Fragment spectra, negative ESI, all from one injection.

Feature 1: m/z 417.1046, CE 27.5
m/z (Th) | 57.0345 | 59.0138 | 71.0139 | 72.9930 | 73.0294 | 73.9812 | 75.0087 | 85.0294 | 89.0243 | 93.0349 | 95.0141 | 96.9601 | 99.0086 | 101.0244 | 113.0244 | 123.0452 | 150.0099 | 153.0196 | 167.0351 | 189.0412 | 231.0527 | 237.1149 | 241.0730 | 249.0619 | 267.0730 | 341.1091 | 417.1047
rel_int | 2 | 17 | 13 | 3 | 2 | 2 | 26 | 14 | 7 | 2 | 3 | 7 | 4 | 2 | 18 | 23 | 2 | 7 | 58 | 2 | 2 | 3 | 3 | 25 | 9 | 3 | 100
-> Ion formula C17H21O12-; adduct and structure open. Confidence 1.00.
Assigned peaks: 59.0138: C2H3O2-; 71.0139: C3H3O2-; 72.9930: C2HO3-; 75.0087: C2H3O3-; 85.0294: C4H5O2-; 89.0243: C3H5O3-; 95.0141: C5H3O2-; 99.0086: C4H3O3-; 101.0244: C4H5O3-; 113.0244: C5H5O3-; 123.0452: C7H7O2-; 153.0196: C7H5O4-; 167.0351: C8H7O4-; 241.0730: C11H13O6-; 249.0619: C9H13O8-; 267.0730: C9H15O9-; 417.1047: C17H21O12- precursor

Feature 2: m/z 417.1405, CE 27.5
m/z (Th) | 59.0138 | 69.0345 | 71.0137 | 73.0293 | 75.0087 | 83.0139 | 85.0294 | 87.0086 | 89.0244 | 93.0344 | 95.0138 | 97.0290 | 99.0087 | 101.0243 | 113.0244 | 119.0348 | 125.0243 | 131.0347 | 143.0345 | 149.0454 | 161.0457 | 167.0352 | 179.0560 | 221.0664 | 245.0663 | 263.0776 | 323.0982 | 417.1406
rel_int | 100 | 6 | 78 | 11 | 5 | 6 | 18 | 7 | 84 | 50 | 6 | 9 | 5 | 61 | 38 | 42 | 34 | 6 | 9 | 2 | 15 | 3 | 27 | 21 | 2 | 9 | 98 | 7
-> Level 3: related to the [M-H]- ion of Orcinol gentiobioside, Cc1cc(O)cc(OC2OC(COC3OC(CO)C(O)C(O)C3O)C(O)C(O)C2O)c1, with -CH2O (-30.0106 Da). That gives C18H26O11 ([M-H]-).
Assigned peaks: 59.0138: C2H3O2-; 69.0345: C4H5O-; 71.0137: C3H3O2-; 73.0293: C3H5O2-; 83.0139: C4H3O2-; 85.0294: C4H5O2-; 87.0086: C3H3O3-; 89.0244: C3H5O3-; 93.0344: C6H5O-; 95.0138: C5H3O2-; 97.0290: C5H5O2-; 99.0087: C4H3O3-; 101.0243: C4H5O3-; 113.0244: C5H5O3-; 119.0348: C4H7O4-; 125.0243: C6H5O3-; 131.0347: C5H7O4-; 143.0345: C6H7O4-; 149.0454: C5H9O5-; 161.0457: C6H9O5-; 167.0352: C8H7O4-; 179.0560: C6H11O6-; 221.0664: C8H13O7-; 245.0663: C10H13O7-; 263.0776: C10H15O8-; 323.0982: C12H19O10- loss of C6H6O; 417.1406: C18H25O11- precursor

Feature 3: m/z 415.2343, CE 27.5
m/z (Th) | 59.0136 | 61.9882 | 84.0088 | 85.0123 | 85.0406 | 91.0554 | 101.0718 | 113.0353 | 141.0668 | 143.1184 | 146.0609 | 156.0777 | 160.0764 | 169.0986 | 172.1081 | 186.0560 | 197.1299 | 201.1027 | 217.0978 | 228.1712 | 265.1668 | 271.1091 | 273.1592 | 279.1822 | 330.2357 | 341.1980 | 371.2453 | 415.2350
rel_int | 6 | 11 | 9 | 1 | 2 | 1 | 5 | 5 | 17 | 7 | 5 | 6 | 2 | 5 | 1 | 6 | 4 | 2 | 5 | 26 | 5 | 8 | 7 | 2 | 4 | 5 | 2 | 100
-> Ion formula C22H31N4O4-; adduct and structure open. Likely class: Carboxylic acids and derivatives. Confidence 0.99.
Assigned peaks: 59.0136: C2H3O2-; 84.0088: C3H2NO2-; 85.0406: C3H5N2O-; 91.0554: C7H7-; 101.0718: C4H9N2O-; 113.0353: C4H5N2O2-; 141.0668: C6H9N2O2-; 143.1184: C7H15N2O-; 146.0609: C9H8NO-; 156.0777: C6H10N3O2-; 160.0764: C10H10NO-; 169.0986: C8H13N2O2-; 186.0560: C11H8NO2-; 197.1299: C10H17N2O2-; 201.1027: C12H13N2O-; 217.0978: C12H13N2O2-; 228.1712: C11H22N3O2-; 265.1668: C13H21N4O2-; 271.1091: C15H15N2O3-; 279.1822: C14H23N4O2-; 341.1980: C19H25N4O2- loss of C3H6O2; 371.2453: C21H31N4O2- loss of CO2; 415.2350: C22H31N4O4- precursor

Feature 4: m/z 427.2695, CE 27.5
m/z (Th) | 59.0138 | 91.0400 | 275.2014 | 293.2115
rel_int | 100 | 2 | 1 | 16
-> Ion formula C23H39O7-; adduct and structure open. Confidence 1.00.
Assigned peaks: 59.0138: C2H3O2-; 293.2115: C18H29O3-

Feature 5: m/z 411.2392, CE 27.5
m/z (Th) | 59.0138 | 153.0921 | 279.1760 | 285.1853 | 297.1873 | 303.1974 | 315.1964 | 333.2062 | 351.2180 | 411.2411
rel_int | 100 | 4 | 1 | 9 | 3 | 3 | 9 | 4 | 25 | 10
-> Ion formula C22H35O7-; adduct and structure open. Likely class: Prenol lipids. Confidence 0.92.
Assigned peaks: 59.0138: C2H3O2-; 285.1853: C19H25O2-; 315.1964: C20H27O3- loss of C2H8O4; 333.2062: C20H29O4- loss of C2H6O3; 351.2180: C20H31O5- loss of C2H4O2; 411.2411: C22H35O7- precursor

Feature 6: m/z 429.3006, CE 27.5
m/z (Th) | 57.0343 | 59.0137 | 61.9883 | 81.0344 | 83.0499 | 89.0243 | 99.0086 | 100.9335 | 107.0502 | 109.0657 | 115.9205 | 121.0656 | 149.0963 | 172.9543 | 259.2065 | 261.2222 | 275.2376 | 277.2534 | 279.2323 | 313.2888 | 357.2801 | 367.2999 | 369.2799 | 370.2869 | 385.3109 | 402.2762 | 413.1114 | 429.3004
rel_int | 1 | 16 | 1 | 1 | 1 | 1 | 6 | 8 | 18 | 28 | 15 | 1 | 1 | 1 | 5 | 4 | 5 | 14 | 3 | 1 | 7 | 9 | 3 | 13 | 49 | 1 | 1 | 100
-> Likely formula C27H42O4 ([M-H]-, ion C27H41O4-). Confidence 0.99.
Assigned peaks: 59.0137: C2H3O2-; 99.0086: C4H3O3-; 107.0502: C7H7O-; 109.0657: C7H9O-; 259.2065: C18H27O-; 261.2222: C18H29O-; 275.2376: C19H31O-; 277.2534: C19H33O-; 279.2323: C18H31O2-; 357.2801: C24H37O2- loss of C3H4O2; 367.2999: C26H39O- loss of CH2O3; 369.2799: C25H37O2- loss of C2H4O2; 370.2869: C25H38O2-•; 385.3109: C26H41O2- loss of CO2; 429.3004: C27H41O4- precursor

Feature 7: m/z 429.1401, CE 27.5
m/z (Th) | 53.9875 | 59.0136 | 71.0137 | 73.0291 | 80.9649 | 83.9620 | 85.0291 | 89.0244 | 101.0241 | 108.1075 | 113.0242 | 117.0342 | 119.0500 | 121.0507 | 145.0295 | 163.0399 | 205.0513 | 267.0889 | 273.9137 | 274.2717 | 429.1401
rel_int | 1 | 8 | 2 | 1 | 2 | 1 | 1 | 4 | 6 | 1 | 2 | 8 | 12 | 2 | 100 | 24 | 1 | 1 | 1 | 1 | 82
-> Likely formula C19H26O11 ([M-H]-, ion C19H25O11-). Confidence 0.99.
Chance of each structure for C19H26O11 [M-H]-: O=C(C=Cc1ccc(O)cc1)OCC1OC(OCC(O)C(O)CO)C(O)C(O)C1O (in silico) 0.09; O=C(C=Cc1ccc(O)cc1)OC1C(CO)OC(OCC(O)C(O)CO)C(O)C1O (in silico) 0.04; none of these 0.87
Assigned peaks: 59.0136: C2H3O2-; 89.0244: C3H5O3-; 101.0241: C4H5O3-; 117.0342: C8H5O-; 119.0500: C8H7O-; 145.0295: C9H5O2-; 163.0399: C9H7O3-; 429.1401: C19H25O11- precursor

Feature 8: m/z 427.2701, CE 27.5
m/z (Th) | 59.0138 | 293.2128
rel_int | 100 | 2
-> Ion formula C23H39O7-; adduct and structure open. Confidence 0.98.
Assigned peaks: 59.0138: C2H3O2-

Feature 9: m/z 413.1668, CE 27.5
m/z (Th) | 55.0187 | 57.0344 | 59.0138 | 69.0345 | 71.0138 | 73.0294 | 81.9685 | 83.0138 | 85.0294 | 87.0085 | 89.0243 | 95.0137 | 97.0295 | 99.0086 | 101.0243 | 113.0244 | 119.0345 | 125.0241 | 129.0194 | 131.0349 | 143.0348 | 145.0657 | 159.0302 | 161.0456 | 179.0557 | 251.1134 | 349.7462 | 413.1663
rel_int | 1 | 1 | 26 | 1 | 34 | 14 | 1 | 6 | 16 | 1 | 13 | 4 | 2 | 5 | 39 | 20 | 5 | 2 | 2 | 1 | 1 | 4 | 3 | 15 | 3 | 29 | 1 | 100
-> Ion formula C16H29O12-; adduct and structure open. Confidence 1.00.
Assigned peaks: 59.0138: C2H3O2-; 71.0138: C3H3O2-; 73.0294: C3H5O2-; 83.0138: C4H3O2-; 85.0294: C4H5O2-; 89.0243: C3H5O3-; 95.0137: C5H3O2-; 97.0295: C5H5O2-; 99.0086: C4H3O3-; 101.0243: C4H5O3-; 113.0244: C5H5O3-; 119.0345: C4H7O4-; 125.0241: C6H5O3-; 129.0194: C5H5O4-; 145.0657: C10H9O-; 159.0302: C6H7O5-; 161.0456: C6H9O5-; 179.0557: C6H11O6-; 251.1134: C10H19O7-; 413.1663: C16H29O12- precursor

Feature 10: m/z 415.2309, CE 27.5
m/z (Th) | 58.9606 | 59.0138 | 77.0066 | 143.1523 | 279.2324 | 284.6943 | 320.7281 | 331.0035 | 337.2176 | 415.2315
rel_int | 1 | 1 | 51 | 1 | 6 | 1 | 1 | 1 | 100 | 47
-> Ion formula C25H35O3S-; adduct and structure open. Confidence 0.92.
Assigned peaks: 77.0066: C2H5OS-; 279.2324: C18H31O2-; 337.2176: C23H29O2- loss of C2H6OS; 415.2315: C25H35O3S- precursor

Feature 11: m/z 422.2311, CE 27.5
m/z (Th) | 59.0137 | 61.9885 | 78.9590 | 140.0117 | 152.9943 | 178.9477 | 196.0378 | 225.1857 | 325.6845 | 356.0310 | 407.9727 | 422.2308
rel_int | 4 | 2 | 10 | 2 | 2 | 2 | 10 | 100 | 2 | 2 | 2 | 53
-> LPE 14:1, C19H38NO7P, [M-H]-; lysophosphatidylethanolamine by its class-specific fragments.
Assigned peaks: 78.9590: O3P-; 196.0378: C5H11NO5P-; 225.1857: C14H25O2-; 422.2308: C19H37NO7P- precursor

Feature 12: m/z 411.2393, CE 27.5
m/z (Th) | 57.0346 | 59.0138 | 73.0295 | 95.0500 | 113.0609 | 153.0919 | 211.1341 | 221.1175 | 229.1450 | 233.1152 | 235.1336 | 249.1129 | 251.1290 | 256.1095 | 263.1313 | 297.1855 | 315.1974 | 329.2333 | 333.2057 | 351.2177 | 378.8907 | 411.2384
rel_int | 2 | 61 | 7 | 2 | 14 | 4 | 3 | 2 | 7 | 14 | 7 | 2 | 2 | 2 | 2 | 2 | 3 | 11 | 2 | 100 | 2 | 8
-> Ion formula C22H35O7-; adduct and structure open. Confidence 0.99.
Assigned peaks: 59.0138: C2H3O2-; 73.0295: C3H5O2-; 113.0609: C6H9O2-; 229.1450: C12H21O4-; 235.1336: C14H19O3-; 329.2333: C18H33O5- loss of C4H2O2; 351.2177: C20H31O5- loss of C2H4O2; 411.2384: C22H35O7- precursor

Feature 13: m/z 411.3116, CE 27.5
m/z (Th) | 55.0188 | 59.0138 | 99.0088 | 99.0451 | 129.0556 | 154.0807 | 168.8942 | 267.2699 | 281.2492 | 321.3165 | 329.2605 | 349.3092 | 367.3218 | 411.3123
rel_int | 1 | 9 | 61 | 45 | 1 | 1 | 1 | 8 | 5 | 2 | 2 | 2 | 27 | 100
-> Tentative composition C24H43O5-. Confidence 0.85.
Assigned peaks: 59.0138: C2H3O2-; 99.0088: C4H3O3-; 99.0451: C5H7O2-; 267.2699: C18H35O-; 281.2492: C18H33O2-; 367.3218: C23H43O3- loss of CO2; 411.3123: C24H43O5- precursor

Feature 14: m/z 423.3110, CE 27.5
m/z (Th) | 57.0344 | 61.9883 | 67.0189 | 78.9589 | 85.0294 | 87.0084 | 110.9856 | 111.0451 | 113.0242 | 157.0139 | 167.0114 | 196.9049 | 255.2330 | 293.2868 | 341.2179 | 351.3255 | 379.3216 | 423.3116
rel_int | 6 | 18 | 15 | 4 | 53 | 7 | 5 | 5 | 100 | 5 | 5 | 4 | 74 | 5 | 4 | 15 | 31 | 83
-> Ion formula C25H43O5-; adduct and structure open. Confidence 0.96.
Assigned peaks: 57.0344: C3H5O-; 67.0189: C4H3O-; 85.0294: C4H5O2-; 87.0084: C3H3O3-; 111.0451: C6H7O2-; 113.0242: C5H5O3-; 157.0139: C6H5O5-; 255.2330: C16H31O2-; 379.3216: C24H43O3- loss of CO2; 423.3116: C25H43O5- precursor

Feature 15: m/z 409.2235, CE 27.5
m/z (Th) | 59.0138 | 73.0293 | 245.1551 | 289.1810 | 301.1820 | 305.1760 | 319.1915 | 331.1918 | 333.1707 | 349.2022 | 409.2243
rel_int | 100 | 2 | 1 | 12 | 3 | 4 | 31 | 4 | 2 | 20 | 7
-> Ion formula C22H33O7-; adduct and structure open. Confidence 0.99.
Assigned peaks: 59.0138: C2H3O2-; 289.1810: C18H25O3-; 305.1760: C18H25O4-; 319.1915: C19H27O4- loss of C3H6O3; 331.1918: C20H27O4- loss of C2H6O3; 349.2022: C20H29O5- loss of C2H4O2; 409.2243: C22H33O7- precursor

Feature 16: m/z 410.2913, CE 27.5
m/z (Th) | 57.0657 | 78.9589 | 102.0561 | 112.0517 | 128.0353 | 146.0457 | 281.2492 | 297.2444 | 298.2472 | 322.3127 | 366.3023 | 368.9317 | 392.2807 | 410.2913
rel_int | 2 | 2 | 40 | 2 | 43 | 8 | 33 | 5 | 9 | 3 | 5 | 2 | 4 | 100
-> Ion formula C23H40NO5-; adduct and structure open. Likely class: Carboxylic acids and derivatives. Confidence 1.00.
Assigned peaks: 102.0561: C4H8NO2-; 128.0353: C5H6NO3-; 146.0457: C5H8NO4-; 281.2492: C18H33O2-; 297.2444: C18H33O3-; 322.3127: C21H40NO- loss of C2O4; 366.3023: C22H40NO3- loss of CO2; 392.2807: C23H38NO4- loss of H2O; 410.2913: C23H40NO5- precursor

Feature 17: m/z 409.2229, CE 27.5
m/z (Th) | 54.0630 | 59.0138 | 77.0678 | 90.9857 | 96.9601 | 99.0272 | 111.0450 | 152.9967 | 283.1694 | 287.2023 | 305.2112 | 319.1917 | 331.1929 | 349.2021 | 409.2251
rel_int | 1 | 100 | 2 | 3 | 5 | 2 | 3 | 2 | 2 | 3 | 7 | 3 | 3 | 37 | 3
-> Ion formula C22H33O7-; adduct and structure open. Confidence 1.00.
Assigned peaks: 59.0138: C2H3O2-; 305.2112: C19H29O3-; 349.2021: C20H29O5- loss of C2H4O2; 409.2251: C22H33O7- precursor

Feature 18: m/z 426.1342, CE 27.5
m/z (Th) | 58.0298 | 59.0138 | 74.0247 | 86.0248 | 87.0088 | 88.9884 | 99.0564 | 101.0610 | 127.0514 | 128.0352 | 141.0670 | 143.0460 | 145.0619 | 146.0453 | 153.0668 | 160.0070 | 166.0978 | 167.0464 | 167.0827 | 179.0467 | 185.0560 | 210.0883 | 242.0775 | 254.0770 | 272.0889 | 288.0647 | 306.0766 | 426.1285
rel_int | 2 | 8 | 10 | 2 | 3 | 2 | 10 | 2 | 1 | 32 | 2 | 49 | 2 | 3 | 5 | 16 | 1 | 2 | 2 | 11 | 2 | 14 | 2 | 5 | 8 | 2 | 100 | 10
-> Likely formula C18H25N3O7S ([M-H]-, ion C18H24N3O7S-). Likely class: Carboxylic acids and derivatives. Confidence 0.98.
Chance of each structure for C18H25N3O7S [M-H]-: NC(CCC(=O)NC(CSC(CO)c1ccccc1)C(=O)NCC(=O)O)C(=O)O 0.08; CC(SCC(NC(=O)CCC(N)C(=O)O)C(=O)NCC(=O)O)c1ccc(O)cc1 (in silico) 0.06; none of these 0.86
Assigned peaks: 59.0138: C2H3O2-; 74.0247: C2H4NO2-; 99.0564: C4H7N2O-; 128.0352: C5H6NO3-; 143.0460: C5H7N2O3-; 153.0668: C7H9N2O2-; 160.0070: C5H6NO3S-; 179.0467: C8H7N2O3-; 210.0883: C9H12N3O3-; 272.0889: C10H14N3O6-; 306.0766: C10H16N3O6S-

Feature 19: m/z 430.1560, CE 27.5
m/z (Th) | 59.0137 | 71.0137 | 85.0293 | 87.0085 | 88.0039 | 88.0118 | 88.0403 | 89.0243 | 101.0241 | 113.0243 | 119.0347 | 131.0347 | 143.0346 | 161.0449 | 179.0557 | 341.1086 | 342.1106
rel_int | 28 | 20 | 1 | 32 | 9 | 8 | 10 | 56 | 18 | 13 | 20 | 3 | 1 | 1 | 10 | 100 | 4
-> Ion formula C15H28NO13-; adduct and structure open. Confidence 0.96.
Assigned peaks: 59.0137: C2H3O2-; 71.0137: C3H3O2-; 87.0085: C3H3O3-; 88.0039: C2H2NO3-; 88.0403: C3H6NO2-; 89.0243: C3H5O3-; 101.0241: C4H5O3-; 113.0243: C5H5O3-; 119.0347: C4H7O4-; 179.0557: C6H11O6-; 341.1086: C12H21O11- loss of C3H7NO2

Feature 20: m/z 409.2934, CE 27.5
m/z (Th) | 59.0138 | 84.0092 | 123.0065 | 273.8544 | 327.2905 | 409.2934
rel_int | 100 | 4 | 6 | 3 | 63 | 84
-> Unassigned.

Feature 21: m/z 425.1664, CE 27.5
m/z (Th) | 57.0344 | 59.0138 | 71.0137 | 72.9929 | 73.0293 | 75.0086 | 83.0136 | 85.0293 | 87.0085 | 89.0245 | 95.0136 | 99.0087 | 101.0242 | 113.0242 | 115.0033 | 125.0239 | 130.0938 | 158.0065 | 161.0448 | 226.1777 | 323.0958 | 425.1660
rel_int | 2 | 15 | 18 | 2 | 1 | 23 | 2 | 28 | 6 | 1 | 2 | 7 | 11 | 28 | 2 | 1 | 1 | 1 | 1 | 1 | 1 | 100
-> Likely formula C17H30O12 ([M-H]-, ion C17H29O12-). Confidence 0.88.
Assigned peaks: 57.0344: C3H5O-; 59.0138: C2H3O2-; 71.0137: C3H3O2-; 72.9929: C2HO3-; 75.0086: C2H3O3-; 83.0136: C4H3O2-; 85.0293: C4H5O2-; 87.0085: C3H3O3-; 89.0245: C3H5O3-; 95.0136: C5H3O2-; 99.0087: C4H3O3-; 101.0242: C4H5O3-; 113.0242: C5H5O3-; 115.0033: C4H3O4-; 161.0448: C6H9O5-; 425.1660: C17H29O12- precursor

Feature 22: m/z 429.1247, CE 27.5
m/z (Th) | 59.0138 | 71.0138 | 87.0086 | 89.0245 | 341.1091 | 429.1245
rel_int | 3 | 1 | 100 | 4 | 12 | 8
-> Likely formula C15H26O14 ([M-H]-, ion C15H25O14-). Confidence 0.93.
Assigned peaks: 87.0086: C3H3O3-; 89.0245: C3H5O3-; 341.1091: C12H21O11- loss of C3H4O3; 429.1245: C15H25O14- precursor

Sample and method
Species named by the depositors: Oryza sativa
MS platform: Q Exactive
Data set: Reference metabolome of Oryza sativa, several tissues, redundant spectra removed
